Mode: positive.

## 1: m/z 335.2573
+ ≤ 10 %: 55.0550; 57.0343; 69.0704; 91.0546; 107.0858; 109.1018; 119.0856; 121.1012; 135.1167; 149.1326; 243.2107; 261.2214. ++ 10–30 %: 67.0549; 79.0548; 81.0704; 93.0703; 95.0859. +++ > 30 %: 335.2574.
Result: Composition C21H35O3+; not identified further. (p = 1.00). Elutes at 539 s.
Fragment ions: 55.0550: C4H7+ | 57.0343: C3H5O+ | 67.0549: C5H7+ | 69.0704: C5H9+ | 79.0548: C6H7+ | 81.0704: C6H9+ | 91.0546: C7H7+ | 93.0703: C7H9+ | 95.0859: C7H11+ | 107.0858: C8H11+ | 109.1018: C8H13+ | 119.0856: C9H11+ | 121.1012: C9H13+ | 135.1167: C10H15+ | 149.1326: C11H17+ | 243.2107: C18H27+ (C3H8O3 lost) | 261.2214: C18H29O+ (C3H6O2 lost) | 335.2574: C21H35O3+ precursor

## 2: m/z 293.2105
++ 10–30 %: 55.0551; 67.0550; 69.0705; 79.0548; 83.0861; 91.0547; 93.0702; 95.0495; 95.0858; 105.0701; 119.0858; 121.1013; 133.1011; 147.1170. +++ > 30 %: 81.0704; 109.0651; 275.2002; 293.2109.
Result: Composition C18H29O3+; not identified further. (p = 1.00). Elutes at 545 s.
Fragment ions: 55.0551: C4H7+ | 67.0550: C5H7+ | 69.0705: C5H9+ | 79.0548: C6H7+ | 81.0704: C6H9+ | 83.0861: C6H11+ | 91.0547: C7H7+ | 93.0702: C7H9+ | 95.0495: C6H7O+ | 95.0858: C7H11+ | 105.0701: C8H9+ | 109.0651: C7H9O+ | 119.0858: C9H11+ | 121.1013: C9H13+ | 133.1011: C10H13+ | 147.1170: C11H15+ | 275.2002: C18H27O2+ (H2O lost) | 293.2109: C18H29O3+ precursor

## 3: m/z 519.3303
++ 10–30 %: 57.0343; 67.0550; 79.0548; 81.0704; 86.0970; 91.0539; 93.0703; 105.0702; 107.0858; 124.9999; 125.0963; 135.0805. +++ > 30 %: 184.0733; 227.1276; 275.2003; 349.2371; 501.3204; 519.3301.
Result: Level 4: C30H47O7+. Elutes at 545 s.
Fragment ions: 57.0343: C3H5O+ | 67.0550: C5H7+ | 79.0548: C6H7+ | 81.0704: C6H9+ | 91.0539: C7H7+ | 93.0703: C7H9+ | 105.0702: C8H9+ | 107.0858: C8H11+ | 125.0963: C8H13O+ | 135.0805: C9H11O+ | 184.0733: C9H12O4+• | 227.1276: C12H19O4+ | 275.2003: C18H27O2+ | 349.2371: C21H33O4+ | 501.3204: C30H45O6+ (H2O lost) | 519.3301: C30H47O7+ precursor

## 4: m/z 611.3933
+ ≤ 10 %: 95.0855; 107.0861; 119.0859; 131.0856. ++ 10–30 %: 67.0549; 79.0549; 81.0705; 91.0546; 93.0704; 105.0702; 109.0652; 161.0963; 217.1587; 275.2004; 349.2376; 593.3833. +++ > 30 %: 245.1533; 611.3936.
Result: Ion formula probably C37H55O7+. (p = 0.54). Elutes at 553 s.
Fragment ions: 67.0549: C5H7+ | 79.0549: C6H7+ | 81.0705: C6H9+ | 91.0546: C7H7+ | 93.0704: C7H9+ | 95.0855: C7H11+ | 105.0702: C8H9+ | 107.0861: C8H11+ | 109.0652: C7H9O+ | 119.0859: C9H11+ | 131.0856: C10H11+ | 161.0963: C11H13O+ | 217.1587: C15H21O+ | 245.1533: C16H21O2+ | 275.2004: C18H27O2+ | 349.2376: C21H33O4+ | 593.3833: C37H53O6+ (H2O lost) | 611.3936: C37H55O7+ precursor

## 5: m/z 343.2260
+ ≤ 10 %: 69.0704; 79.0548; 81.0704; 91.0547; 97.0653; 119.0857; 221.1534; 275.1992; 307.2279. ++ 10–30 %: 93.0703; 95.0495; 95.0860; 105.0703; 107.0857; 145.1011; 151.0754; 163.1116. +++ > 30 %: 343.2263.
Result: Composition C22H31O3+; not identified further. (p = 1.00). Elutes at 570 s.
Fragment ions: 69.0704: C5H9+ | 79.0548: C6H7+ | 81.0704: C6H9+ | 91.0547: C7H7+ | 93.0703: C7H9+ | 95.0495: C6H7O+ | 95.0860: C7H11+ | 97.0653: C6H9O+ | 105.0703: C8H9+ | 107.0857: C8H11+ | 119.0857: C9H11+ | 145.1011: C11H13+ | 151.0754: C9H11O2+ | 163.1116: C11H15O+ | 221.1534: C14H21O2+ | 343.2263: C22H31O3+ precursor

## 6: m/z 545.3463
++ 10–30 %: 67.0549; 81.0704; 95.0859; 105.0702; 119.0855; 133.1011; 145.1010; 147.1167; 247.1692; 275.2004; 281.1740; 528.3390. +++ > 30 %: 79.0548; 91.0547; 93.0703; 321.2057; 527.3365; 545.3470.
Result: Composition C32H49O7+; not identified further. (p = 0.91). Elutes at 570 s.
Fragment ions: 67.0549: C5H7+ | 79.0548: C6H7+ | 81.0704: C6H9+ | 91.0547: C7H7+ | 93.0703: C7H9+ | 95.0859: C7H11+ | 105.0702: C8H9+ | 119.0855: C9H11+ | 133.1011: C10H13+ | 145.1010: C11H13+ | 147.1167: C11H15+ | 247.1692: C16H23O2+ | 275.2004: C18H27O2+ | 321.2057: C19H29O4+ | 527.3365: C32H47O6+ (H2O lost) | 545.3470: C32H49O7+ precursor

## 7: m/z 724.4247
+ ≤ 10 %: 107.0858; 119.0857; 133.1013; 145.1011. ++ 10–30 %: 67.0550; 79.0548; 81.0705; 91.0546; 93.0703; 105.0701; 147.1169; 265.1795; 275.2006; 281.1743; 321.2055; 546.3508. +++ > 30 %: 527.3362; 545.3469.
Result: C38H62NO12+; most likely C38H58O12 as [M+NH4]+. No structure assigned. (p = 0.91). Elutes at 572 s.
Fragment ions: 67.0550: C5H7+ | 79.0548: C6H7+ | 81.0705: C6H9+ | 91.0546: C7H7+ | 93.0703: C7H9+ | 105.0701: C8H9+ | 107.0858: C8H11+ | 119.0857: C9H11+ | 133.1013: C10H13+ | 145.1011: C11H13+ | 147.1169: C11H15+ | 265.1795: C16H25O3+ | 275.2006: C18H27O2+ | 281.1743: C16H25O4+ | 527.3362: C32H47O6+ | 545.3469: C32H49O7+

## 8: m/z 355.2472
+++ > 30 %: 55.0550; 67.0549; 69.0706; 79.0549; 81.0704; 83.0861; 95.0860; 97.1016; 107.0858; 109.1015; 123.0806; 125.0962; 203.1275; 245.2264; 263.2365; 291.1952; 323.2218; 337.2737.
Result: C20H35O5+; most likely C20H34O5 as [M+H]+. No structure assigned. (p = 0.87). Elutes at 574 s.
Fragment ions: 55.0550: C4H7+ | 67.0549: C5H7+ | 69.0706: C5H9+ | 79.0549: C6H7+ | 81.0704: C6H9+ | 83.0861: C6H11+ | 95.0860: C7H11+ | 97.1016: C7H13+ | 107.0858: C8H11+ | 109.1015: C8H13+ | 123.0806: C8H11O+ | 125.0962: C8H13O+ | 203.1275: C10H19O4+ | 245.2264: C18H29+ | 263.2365: C18H31O+ (C2H4O4 lost) | 291.1952: C18H27O3+ (C2H8O2 lost) | 323.2218: C19H31O4+ (CH4O lost)

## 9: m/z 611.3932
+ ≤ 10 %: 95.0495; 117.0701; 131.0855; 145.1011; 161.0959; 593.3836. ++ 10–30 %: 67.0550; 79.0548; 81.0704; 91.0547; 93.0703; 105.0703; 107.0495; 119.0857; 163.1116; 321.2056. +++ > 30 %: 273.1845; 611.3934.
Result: Ion formula probably C37H55O7+. (p = 0.54). Elutes at 576 s.
Fragment ions: 67.0550: C5H7+ | 79.0548: C6H7+ | 81.0704: C6H9+ | 91.0547: C7H7+ | 93.0703: C7H9+ | 95.0495: C6H7O+ | 105.0703: C8H9+ | 107.0495: C7H7O+ | 117.0701: C9H9+ | 119.0857: C9H11+ | 131.0855: C10H11+ | 145.1011: C11H13+ | 161.0959: C11H13O+ | 163.1116: C11H15O+ | 273.1845: C18H25O2+ | 321.2056: C19H29O4+ | 593.3836: C37H53O6+ (H2O lost) | 611.3934: C37H55O7+ precursor

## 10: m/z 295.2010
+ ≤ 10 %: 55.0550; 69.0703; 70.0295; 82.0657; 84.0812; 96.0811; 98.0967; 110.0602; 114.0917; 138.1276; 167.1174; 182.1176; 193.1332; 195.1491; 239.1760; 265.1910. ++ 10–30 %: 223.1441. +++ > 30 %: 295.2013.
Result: C16H27N2O3+; most likely C16H26N2O3 as [M+H]+. No structure assigned. (p = 0.90). Elutes at 580 s.
Fragment ions: 55.0550: C4H7+ | 69.0703: C5H9+ | 70.0295: C3H4NO+ | 82.0657: C5H8N+ | 84.0812: C5H10N+ | 96.0811: C6H10N+ | 98.0967: C6H12N+ | 110.0602: C6H8NO+ | 114.0917: C6H12NO+ | 138.1276: C9H16N+ | 167.1174: C9H15N2O+ | 182.1176: C10H16NO2+ | 193.1332: C11H17N2O+ | 195.1491: C11H19N2O+ | 223.1441: C12H19N2O2+ (C4H8O lost) | 239.1760: C13H23N2O2+ (C3H4O lost) | 265.1910: C15H25N2O2+ (CH2O lost) | 295.2013: C16H27N2O3+ precursor

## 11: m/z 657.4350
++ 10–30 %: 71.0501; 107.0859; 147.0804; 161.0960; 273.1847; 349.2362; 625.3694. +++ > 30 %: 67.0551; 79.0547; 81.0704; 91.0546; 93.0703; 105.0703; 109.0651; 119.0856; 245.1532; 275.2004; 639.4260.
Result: Composition C39H61O8+; not identified further. (p = 0.93). Elutes at 586 s.
Fragment ions: 67.0551: C5H7+ | 71.0501: C4H7O+ | 79.0547: C6H7+ | 81.0704: C6H9+ | 91.0546: C7H7+ | 93.0703: C7H9+ | 105.0703: C8H9+ | 107.0859: C8H11+ | 109.0651: C7H9O+ | 119.0856: C9H11+ | 147.0804: C10H11O+ | 161.0960: C11H13O+ | 245.1532: C16H21O2+ | 273.1847: C18H25O2+ | 275.2004: C18H27O2+ | 639.4260: C39H59O7+ (H2O lost)

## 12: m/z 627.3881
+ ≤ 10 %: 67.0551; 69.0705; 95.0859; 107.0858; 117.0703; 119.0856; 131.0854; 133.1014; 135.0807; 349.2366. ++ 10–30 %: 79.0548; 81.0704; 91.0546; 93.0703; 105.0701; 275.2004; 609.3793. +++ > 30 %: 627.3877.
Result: Composition C37H55O8+; not identified further. Another ion of the same compound would help confirm this. (p = 0.93). Elutes at 587 s.
Fragment ions: 67.0551: C5H7+ | 69.0705: C5H9+ | 79.0548: C6H7+ | 81.0704: C6H9+ | 91.0546: C7H7+ | 93.0703: C7H9+ | 95.0859: C7H11+ | 105.0701: C8H9+ | 107.0858: C8H11+ | 117.0703: C9H9+ | 119.0856: C9H11+ | 131.0854: C10H11+ | 133.1014: C10H13+ | 135.0807: C9H11O+ | 275.2004: C18H27O2+ | 609.3793: C37H53O7+ (H2O lost) | 627.3877: C37H55O8+ precursor

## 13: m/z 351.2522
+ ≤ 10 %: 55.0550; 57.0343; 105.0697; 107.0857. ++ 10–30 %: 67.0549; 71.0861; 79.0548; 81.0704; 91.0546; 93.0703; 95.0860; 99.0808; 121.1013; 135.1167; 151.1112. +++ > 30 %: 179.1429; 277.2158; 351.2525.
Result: Composition C21H35O4+; not identified further. (p = 1.00). Elutes at 589 s.
Fragment ions: 55.0550: C4H7+ | 57.0343: C3H5O+ | 67.0549: C5H7+ | 71.0861: C5H11+ | 79.0548: C6H7+ | 81.0704: C6H9+ | 91.0546: C7H7+ | 93.0703: C7H9+ | 95.0860: C7H11+ | 99.0808: C6H11O+ | 105.0697: C8H9+ | 107.0857: C8H11+ | 121.1013: C9H13+ | 135.1167: C10H15+ | 151.1112: C10H15O+ | 179.1429: C12H19O+ | 277.2158: C18H29O2+ (C3H6O2 lost) | 351.2525: C21H35O4+ precursor

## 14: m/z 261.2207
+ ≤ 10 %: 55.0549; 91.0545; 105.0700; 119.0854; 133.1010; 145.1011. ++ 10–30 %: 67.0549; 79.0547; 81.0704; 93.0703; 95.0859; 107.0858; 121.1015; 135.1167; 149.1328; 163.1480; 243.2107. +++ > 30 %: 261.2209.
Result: Composition C18H29O+; not identified further. (p = 1.00). Elutes at 593 s.
Fragment ions: 55.0549: C4H7+ | 67.0549: C5H7+ | 79.0547: C6H7+ | 81.0704: C6H9+ | 91.0545: C7H7+ | 93.0703: C7H9+ | 95.0859: C7H11+ | 105.0700: C8H9+ | 107.0858: C8H11+ | 119.0854: C9H11+ | 121.1015: C9H13+ | 133.1010: C10H13+ | 135.1167: C10H15+ | 145.1011: C11H13+ | 149.1328: C11H17+ | 163.1480: C12H19+ (C6H10O lost) | 243.2107: C18H27+ (H2O lost) | 261.2209: C18H29O+ precursor

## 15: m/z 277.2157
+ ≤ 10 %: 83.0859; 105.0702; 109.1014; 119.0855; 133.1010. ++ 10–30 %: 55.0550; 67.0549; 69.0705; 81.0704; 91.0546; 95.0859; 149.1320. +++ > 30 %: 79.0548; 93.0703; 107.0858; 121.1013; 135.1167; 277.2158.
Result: Composition C18H29O2+; not identified further. (p = 1.00). Elutes at 593 s.
Fragment ions: 55.0550: C4H7+ | 67.0549: C5H7+ | 69.0705: C5H9+ | 79.0548: C6H7+ | 81.0704: C6H9+ | 83.0859: C6H11+ | 91.0546: C7H7+ | 93.0703: C7H9+ | 95.0859: C7H11+ | 105.0702: C8H9+ | 107.0858: C8H11+ | 109.1014: C8H13+ | 119.0855: C9H11+ | 121.1013: C9H13+ | 133.1010: C10H13+ | 135.1167: C10H15+ | 149.1320: C11H17+ | 277.2158: C18H29O2+ precursor

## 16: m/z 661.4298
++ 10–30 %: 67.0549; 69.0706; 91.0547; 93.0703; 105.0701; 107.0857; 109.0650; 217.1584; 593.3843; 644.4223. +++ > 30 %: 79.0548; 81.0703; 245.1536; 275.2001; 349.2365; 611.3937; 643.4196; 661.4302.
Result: Composition C38H61O9+; not identified further. (p = 0.93). Elutes at 595 s.
Fragment ions: 67.0549: C5H7+ | 69.0706: C5H9+ | 79.0548: C6H7+ | 81.0703: C6H9+ | 91.0547: C7H7+ | 93.0703: C7H9+ | 105.0701: C8H9+ | 107.0857: C8H11+ | 109.0650: C7H9O+ | 217.1584: C15H21O+ | 245.1536: C16H21O2+ | 275.2001: C18H27O2+ | 593.3843: C37H53O6+ (CH8O3 lost) | 611.3937: C37H55O7+ (CH6O2 lost) | 643.4196: C38H59O8+ (H2O lost) | 661.4302: C38H61O9+ precursor
Ranked candidates for C38H60O9 [M+H]+: Saccharolidin A, CCCCCC1OCOC2(C)C=C(C)C=CC(=O)OC(C(C)C(O)C(C)C(=O)C=CC(C)C(C)O)C(OC)C=CC=C(C)CC1C2O 0.11 | not listed 0.89

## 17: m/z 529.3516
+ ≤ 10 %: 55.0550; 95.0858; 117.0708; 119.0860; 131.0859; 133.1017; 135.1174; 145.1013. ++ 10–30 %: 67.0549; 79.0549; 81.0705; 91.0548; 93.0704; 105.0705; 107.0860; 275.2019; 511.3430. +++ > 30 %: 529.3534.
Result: Composition C32H49O6+; not identified further. (p = 0.98). Elutes at 599 s.
Fragment ions: 55.0550: C4H7+ | 67.0549: C5H7+ | 79.0549: C6H7+ | 81.0705: C6H9+ | 91.0548: C7H7+ | 93.0704: C7H9+ | 95.0858: C7H11+ | 105.0705: C8H9+ | 107.0860: C8H11+ | 117.0708: C9H9+ | 119.0860: C9H11+ | 131.0859: C10H11+ | 133.1017: C10H13+ | 135.1174: C10H15+ | 145.1013: C11H13+ | 275.2019: C18H27O2+ | 511.3430: C32H47O5+ (H2O lost) | 529.3534: C32H49O6+ precursor

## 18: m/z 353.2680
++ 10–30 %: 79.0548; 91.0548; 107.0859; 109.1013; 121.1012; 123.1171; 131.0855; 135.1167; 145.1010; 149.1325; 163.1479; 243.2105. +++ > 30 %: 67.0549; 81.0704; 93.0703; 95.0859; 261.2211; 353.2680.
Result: Composition C21H37O4+; not identified further. Likely class: Fatty Acyls. (p = 1.00). Elutes at 603 s.
Fragment ions: 67.0549: C5H7+ | 79.0548: C6H7+ | 81.0704: C6H9+ | 91.0548: C7H7+ | 93.0703: C7H9+ | 95.0859: C7H11+ | 107.0859: C8H11+ | 109.1013: C8H13+ | 121.1012: C9H13+ | 123.1171: C9H15+ | 131.0855: C10H11+ | 135.1167: C10H15+ | 145.1010: C11H13+ | 149.1325: C11H17+ | 163.1479: C12H19+ | 243.2105: C18H27+ | 261.2211: C18H29O+ (C3H8O3 lost) | 353.2680: C21H37O4+ precursor

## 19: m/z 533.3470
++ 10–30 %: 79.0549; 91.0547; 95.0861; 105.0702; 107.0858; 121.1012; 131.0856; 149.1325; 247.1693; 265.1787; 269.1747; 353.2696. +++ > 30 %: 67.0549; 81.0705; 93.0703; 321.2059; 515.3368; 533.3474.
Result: Ion formula probably C31H49O7+. Another ion of the same compound would help confirm this. (p = 0.72). Elutes at 605 s.
Fragment ions: 67.0549: C5H7+ | 79.0549: C6H7+ | 81.0705: C6H9+ | 91.0547: C7H7+ | 93.0703: C7H9+ | 95.0861: C7H11+ | 105.0702: C8H9+ | 107.0858: C8H11+ | 121.1012: C9H13+ | 131.0856: C10H11+ | 149.1325: C11H17+ | 247.1693: C16H23O2+ | 269.1747: C15H25O4+ | 321.2059: C19H29O4+ | 353.2696: C21H37O4+ | 515.3368: C31H47O6+ (H2O lost) | 533.3474: C31H49O7+ precursor

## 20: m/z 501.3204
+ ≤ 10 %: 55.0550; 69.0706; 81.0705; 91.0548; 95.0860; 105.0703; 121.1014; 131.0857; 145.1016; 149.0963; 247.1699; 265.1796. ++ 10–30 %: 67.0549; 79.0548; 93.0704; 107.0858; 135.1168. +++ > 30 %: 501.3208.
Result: Composition C30H45O6+; not identified further. (p = 0.98). Elutes at 605 s.
Fragment ions: 55.0550: C4H7+ | 67.0549: C5H7+ | 69.0706: C5H9+ | 79.0548: C6H7+ | 81.0705: C6H9+ | 91.0548: C7H7+ | 93.0704: C7H9+ | 95.0860: C7H11+ | 105.0703: C8H9+ | 107.0858: C8H11+ | 121.1014: C9H13+ | 131.0857: C10H11+ | 135.1168: C10H15+ | 145.1016: C11H13+ | 149.0963: C10H13O+ | 247.1699: C16H23O2+ | 265.1796: C16H25O3+ | 501.3208: C30H45O6+ precursor

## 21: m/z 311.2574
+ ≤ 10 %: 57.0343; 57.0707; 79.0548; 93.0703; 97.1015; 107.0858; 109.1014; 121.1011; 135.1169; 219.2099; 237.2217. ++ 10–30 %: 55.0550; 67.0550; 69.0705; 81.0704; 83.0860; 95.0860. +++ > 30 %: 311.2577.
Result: Composition C19H35O3+; not identified further. (p = 1.00). Elutes at 611 s.
Fragment ions: 55.0550: C4H7+ | 57.0343: C3H5O+ | 57.0707: C4H9+ | 67.0550: C5H7+ | 69.0705: C5H9+ | 79.0548: C6H7+ | 81.0704: C6H9+ | 83.0860: C6H11+ | 93.0703: C7H9+ | 95.0860: C7H11+ | 97.1015: C7H13+ | 107.0858: C8H11+ | 109.1014: C8H13+ | 121.1011: C9H13+ | 135.1169: C10H15+ | 237.2217: C16H29O+ (C3H6O2 lost) | 311.2577: C19H35O3+ precursor

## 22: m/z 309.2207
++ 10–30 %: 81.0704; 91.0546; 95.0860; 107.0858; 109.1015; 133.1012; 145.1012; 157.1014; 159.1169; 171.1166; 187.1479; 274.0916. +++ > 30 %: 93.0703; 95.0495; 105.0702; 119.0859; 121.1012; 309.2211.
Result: Composition C22H29O+; not identified further. (p = 0.97). Elutes at 614 s.
Fragment ions: 81.0704: C6H9+ | 91.0546: C7H7+ | 93.0703: C7H9+ | 95.0495: C6H7O+ | 95.0860: C7H11+ | 105.0702: C8H9+ | 107.0858: C8H11+ | 109.1015: C8H13+ | 119.0859: C9H11+ | 121.1012: C9H13+ | 133.1012: C10H13+ | 145.1012: C11H13+ | 157.1014: C12H13+ | 159.1169: C12H15+ | 171.1166: C13H15+ | 187.1479: C14H19+ | 309.2211: C22H29O+ precursor

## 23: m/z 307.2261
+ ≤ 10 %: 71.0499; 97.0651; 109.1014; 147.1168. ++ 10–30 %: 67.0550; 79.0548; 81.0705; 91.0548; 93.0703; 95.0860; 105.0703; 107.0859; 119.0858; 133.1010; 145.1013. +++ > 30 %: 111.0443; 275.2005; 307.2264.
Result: Composition C19H31O3+; not identified further. (p = 1.00). Elutes at 618 s.
Fragment ions: 67.0550: C5H7+ | 71.0499: C4H7O+ | 79.0548: C6H7+ | 81.0705: C6H9+ | 91.0548: C7H7+ | 93.0703: C7H9+ | 95.0860: C7H11+ | 97.0651: C6H9O+ | 105.0703: C8H9+ | 107.0859: C8H11+ | 109.1014: C8H13+ | 111.0443: C6H7O2+ | 119.0858: C9H11+ | 133.1010: C10H13+ | 145.1013: C11H13+ | 147.1168: C11H15+ | 275.2005: C18H27O2+ (CH4O lost) | 307.2264: C19H31O3+ precursor
Ranked candidates for C19H30O3 [M+H]+: CCC=CCC1C(=O)C=CC1CCCCCCCC(=O)OC 0.10 | not listed 0.90

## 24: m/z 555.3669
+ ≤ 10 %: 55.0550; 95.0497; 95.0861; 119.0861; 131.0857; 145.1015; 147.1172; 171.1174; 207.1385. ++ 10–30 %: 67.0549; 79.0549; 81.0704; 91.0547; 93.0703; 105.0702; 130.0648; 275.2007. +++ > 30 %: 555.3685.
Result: Composition C34H51O6+; not identified further. (p = 0.98). Elutes at 624 s.
Fragment ions: 55.0550: C4H7+ | 67.0549: C5H7+ | 79.0549: C6H7+ | 81.0704: C6H9+ | 91.0547: C7H7+ | 93.0703: C7H9+ | 95.0497: C6H7O+ | 95.0861: C7H11+ | 105.0702: C8H9+ | 119.0861: C9H11+ | 131.0857: C10H11+ | 145.1015: C11H13+ | 147.1172: C11H15+ | 171.1174: C13H15+ | 207.1385: C13H19O2+ | 275.2007: C18H27O2+ | 555.3685: C34H51O6+ precursor

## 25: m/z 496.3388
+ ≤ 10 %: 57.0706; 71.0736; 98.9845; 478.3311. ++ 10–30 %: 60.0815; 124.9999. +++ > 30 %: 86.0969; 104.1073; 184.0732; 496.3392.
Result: LPC 16:0, C24H50NO7P, [M+H]+; lysophosphatidylcholine by its class-specific fragments. The spectrum gives chain length, not branching or attachment site. Elutes at 624 s.
Fragment ions: 60.0815: C3H10N+ | 86.0969: C5H12N+ | 104.1073: C5H14NO+ | 124.9999: C2H6O4P+ | 184.0732: C5H15NO4P+ | 478.3311: C24H49NO6P+ (H2O lost) | 496.3392: C24H51NO7P+ precursor

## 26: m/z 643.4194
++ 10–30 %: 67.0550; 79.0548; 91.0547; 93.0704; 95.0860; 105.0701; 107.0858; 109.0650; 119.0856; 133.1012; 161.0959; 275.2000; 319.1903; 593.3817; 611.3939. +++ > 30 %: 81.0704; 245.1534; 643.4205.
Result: Composition C38H59O8+; not identified further. (p = 0.94). Elutes at 632 s.
Fragment ions: 67.0550: C5H7+ | 79.0548: C6H7+ | 81.0704: C6H9+ | 91.0547: C7H7+ | 93.0704: C7H9+ | 95.0860: C7H11+ | 105.0701: C8H9+ | 107.0858: C8H11+ | 109.0650: C7H9O+ | 119.0856: C9H11+ | 133.1012: C10H13+ | 161.0959: C11H13O+ | 245.1534: C16H21O2+ | 319.1903: C19H27O4+ | 611.3939: C37H55O7+ (CH4O lost) | 643.4205: C38H59O8+ precursor

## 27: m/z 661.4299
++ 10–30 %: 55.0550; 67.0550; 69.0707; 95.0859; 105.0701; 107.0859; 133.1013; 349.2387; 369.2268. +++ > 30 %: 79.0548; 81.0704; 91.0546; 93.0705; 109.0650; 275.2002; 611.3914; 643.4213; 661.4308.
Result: Composition C38H61O9+; not identified further. (p = 0.93). Elutes at 634 s.
Fragment ions: 55.0550: C4H7+ | 67.0550: C5H7+ | 69.0707: C5H9+ | 79.0548: C6H7+ | 81.0704: C6H9+ | 91.0546: C7H7+ | 93.0705: C7H9+ | 95.0859: C7H11+ | 105.0701: C8H9+ | 107.0859: C8H11+ | 109.0650: C7H9O+ | 133.1013: C10H13+ | 275.2002: C18H27O2+ | 349.2387: C21H33O4+ | 369.2268: C20H33O6+ | 643.4213: C38H59O8+ (H2O lost) | 661.4308: C38H61O9+ precursor
Ranked candidates for C38H60O9 [M+H]+: Saccharolidin A, CCCCCC1OCOC2(C)C=C(C)C=CC(=O)OC(C(C)C(O)C(C)C(=O)C=CC(C)C(C)O)C(OC)C=CC=C(C)CC1C2O 0.11 | not listed 0.89

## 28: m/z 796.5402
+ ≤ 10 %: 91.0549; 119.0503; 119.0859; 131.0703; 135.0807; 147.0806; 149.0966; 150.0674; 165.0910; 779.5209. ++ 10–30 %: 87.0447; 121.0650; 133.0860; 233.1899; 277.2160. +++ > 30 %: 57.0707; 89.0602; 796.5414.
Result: C40H78NO14+; most likely C40H74O14 as [M+NH4]+. No structure assigned. Likely class: Benzene and substituted derivatives. (p = 0.96). Elutes at 634 s.
Fragment ions: 57.0707: C4H9+ | 87.0447: C4H7O2+ | 89.0602: C4H9O2+ | 121.0650: C8H9O+ | 133.0860: C6H13O3+ | 147.0806: C10H11O+ | 165.0910: C10H13O2+ | 233.1899: C16H25O+ | 277.2160: C18H29O2+ | 796.5414: C40H78NO14+ precursor
Ranked candidates for C40H74O14 [M+NH4]+: Triton X-100.13, CC(C)(C)CC(C)(C)c1ccc(OCCOCCOCCOCCOCCOCCOCCOCCOCCOCCOCCOCCOCCO)cc1 0.48 | CCCCCCCCc1ccc(OCCOCCOCCOCCOCCOCCOCCOCCOCCOCCOCCOCCOCCO)cc1 0.15 | not listed 0.37

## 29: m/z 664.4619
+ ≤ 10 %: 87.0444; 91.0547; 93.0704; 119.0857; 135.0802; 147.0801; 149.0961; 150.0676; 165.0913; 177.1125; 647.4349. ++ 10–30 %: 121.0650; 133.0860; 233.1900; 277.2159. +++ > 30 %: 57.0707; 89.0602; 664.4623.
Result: C34H66NO11+; most likely C34H62O11 as [M+NH4]+. No structure assigned. (p = 0.98). Elutes at 636 s.
Fragment ions: 57.0707: C4H9+ | 87.0444: C4H7O2+ | 89.0602: C4H9O2+ | 91.0547: C7H7+ | 93.0704: C7H9+ | 119.0857: C9H11+ | 121.0650: C8H9O+ | 133.0860: C6H13O3+ | 147.0801: C10H11O+ | 165.0913: C10H13O2+ | 177.1125: C8H17O4+ | 233.1900: C16H25O+ | 277.2159: C18H29O2+ | 664.4623: C34H66NO11+ precursor
Ranked candidates for C34H62O11 [M+NH4]+: Oxtoxynol-10, CC(C)(C)CC(C)(C)c1ccc(OCCOCCOCCOCCOCCOCCOCCOCCOCCOCCO)cc1 0.48 | CCCCCCCCc1ccc(OCCOCCOCCOCCOCCOCCOCCOCCOCCOCCO)cc1 0.10 | not listed 0.42

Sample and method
Study design: Arabidopsis Col-0 plants were locally inoculated with avirulent or virulent Pseudomonas syringae, or MgCl2 as control, to induce systemic acquired resistance. Metabolomics of local infected leaves and uninfected distal leaves was compared.
Run type: pooled QC
Study: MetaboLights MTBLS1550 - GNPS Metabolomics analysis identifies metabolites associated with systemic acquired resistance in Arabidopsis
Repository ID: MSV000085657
